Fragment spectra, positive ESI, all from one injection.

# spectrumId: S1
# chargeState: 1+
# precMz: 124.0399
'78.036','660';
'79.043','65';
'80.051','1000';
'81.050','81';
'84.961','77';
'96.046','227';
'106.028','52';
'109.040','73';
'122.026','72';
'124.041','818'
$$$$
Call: Losses: H2O (water) to 106.028, CO (carbon monoxide) to 96.046, CO2 (carbon dioxide) to 80.051. Putatively nicotinic acid (C6H5NO2, [M+H]+): c1ccncc1C(=O)O. (Organoheterocyclic compounds > Pyridines and derivatives). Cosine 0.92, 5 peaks. RT 0.3 min.

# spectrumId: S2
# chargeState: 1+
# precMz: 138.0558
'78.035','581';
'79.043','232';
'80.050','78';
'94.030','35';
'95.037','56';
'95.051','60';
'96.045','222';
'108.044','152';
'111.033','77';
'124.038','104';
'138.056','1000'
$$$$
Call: Formula C7H7NO2, ion [M+H]+. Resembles Methyl nicotinate (COC(=O)c1cccnc1) but not peak for peak; possibly an isomer. (Pyridines and derivatives). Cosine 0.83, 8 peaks. RT 1.5 min.

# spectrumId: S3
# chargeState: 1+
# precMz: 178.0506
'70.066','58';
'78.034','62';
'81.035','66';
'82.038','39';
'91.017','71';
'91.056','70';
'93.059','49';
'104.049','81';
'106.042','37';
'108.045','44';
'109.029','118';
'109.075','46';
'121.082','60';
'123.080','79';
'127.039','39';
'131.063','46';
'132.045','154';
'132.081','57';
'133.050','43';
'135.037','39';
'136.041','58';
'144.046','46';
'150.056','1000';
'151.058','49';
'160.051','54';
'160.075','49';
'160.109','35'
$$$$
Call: C9H8NO3+; most likely C9H7NO3 as [M+H]+. No structure assigned. (p = 0.84). RT 0.6 min.
Chance of each structure for C9H7NO3 [M+H]+: 5-hydroxy-2-methyl-1,3-benzoxazole-4-carbaldehyde, Cc1nc2c(C=O)c(O)ccc2o1 10%; 6-hydroxy-2-methyl-1,3-benzoxazole-7-carbaldehyde, Cc1nc2ccc(O)c(C=O)c2o1 8%; (3-hydroxy-1H-indol-6-yl) formate, O=COc1ccc2c(O)c[nH]c2c1 4%; other 78%

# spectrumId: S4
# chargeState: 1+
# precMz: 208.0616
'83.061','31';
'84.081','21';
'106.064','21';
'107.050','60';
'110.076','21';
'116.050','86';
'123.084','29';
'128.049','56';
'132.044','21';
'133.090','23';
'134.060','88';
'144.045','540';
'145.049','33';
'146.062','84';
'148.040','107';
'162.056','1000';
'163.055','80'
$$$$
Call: C10H10NO4+; most likely C10H9NO4 as [M+H]+. No structure assigned. Class: Indoles and derivatives. (p = 0.98). RT 1.0 min.
Chance of each structure for C10H9NO4 [M+H]+: 2-(7-hydroxy-2-oxo-1,3-dihydroindol-3-yl)acetic acid, O=C(O)CC1C(=O)Nc2c(O)cccc21 14%; 2-(6-hydroxy-2-oxo-1,3-dihydroindol-3-yl)acetic acid, O=C(O)CC1C(=O)Nc2cc(O)ccc21 5%; 2-(5-hydroxy-2-oxo-1,3-dihydroindol-3-yl)acetic acid, O=C(O)CC1C(=O)Nc2ccc(O)cc21 (in silico) 3%; other 78%

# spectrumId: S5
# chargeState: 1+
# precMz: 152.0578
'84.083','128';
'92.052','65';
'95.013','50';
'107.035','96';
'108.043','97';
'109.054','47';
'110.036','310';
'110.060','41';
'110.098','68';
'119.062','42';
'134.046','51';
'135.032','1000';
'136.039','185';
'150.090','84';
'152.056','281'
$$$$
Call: The ion is C5H6N5O+. (p = 1.00). RT 0.4 min.

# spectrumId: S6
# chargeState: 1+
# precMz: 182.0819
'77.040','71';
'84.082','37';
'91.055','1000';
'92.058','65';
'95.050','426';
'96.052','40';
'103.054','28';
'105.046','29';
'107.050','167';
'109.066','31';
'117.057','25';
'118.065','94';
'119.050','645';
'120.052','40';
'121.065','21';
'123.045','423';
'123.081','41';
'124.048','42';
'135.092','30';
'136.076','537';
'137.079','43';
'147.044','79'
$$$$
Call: Marker ions: 91.055 benzyl/tropylium. Neutral formula C9H11NO3 ([M+H]+); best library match Tyrosine, SMILES NC(Cc1ccc(O)cc1)C(=O)O. A positional isomer or stereoisomer could give the same spectrum. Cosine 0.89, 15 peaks. RT 0.4 min.

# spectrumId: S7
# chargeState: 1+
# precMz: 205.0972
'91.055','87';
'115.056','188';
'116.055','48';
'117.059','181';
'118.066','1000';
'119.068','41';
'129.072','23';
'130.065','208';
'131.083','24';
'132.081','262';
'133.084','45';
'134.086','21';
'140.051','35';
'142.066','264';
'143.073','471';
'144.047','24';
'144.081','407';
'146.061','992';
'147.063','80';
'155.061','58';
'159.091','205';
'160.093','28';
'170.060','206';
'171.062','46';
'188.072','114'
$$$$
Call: Assigned ions: 146.061 C9H8NO+, 118.066 C8H8N+. Tryptophan, C11H12N2O2, [M+H]+, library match (level 2). SMILES NC(Cc1c[nH]c2ccccc12)C(=O)O. Class: Organoheterocyclic compounds > Indoles and derivatives. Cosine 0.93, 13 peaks. RT 1.2 min.

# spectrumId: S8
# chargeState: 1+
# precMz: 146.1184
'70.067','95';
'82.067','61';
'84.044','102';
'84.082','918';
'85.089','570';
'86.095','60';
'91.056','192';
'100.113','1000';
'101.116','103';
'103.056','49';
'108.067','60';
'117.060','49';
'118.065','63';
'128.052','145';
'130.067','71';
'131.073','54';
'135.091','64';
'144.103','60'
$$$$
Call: Main product ions: 100.113 C6H14N+, 84.082 C5H10N+, 84.044 C4H6NO+, 82.067 C5H8N+. The ion is C7H16NO2+. Class: Carboxylic acids and derivatives. (p = 1.00). RT 0.4 min.

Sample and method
Organism: Mus musculus
Instrument: maXis
Preparation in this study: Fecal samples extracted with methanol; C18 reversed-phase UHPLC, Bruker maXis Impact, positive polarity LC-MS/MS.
Material: feces
Extract: methanol
Method: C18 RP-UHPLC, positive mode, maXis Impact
Title: SEED Mouse Fecal
Tags: mouse, fecal, SEED
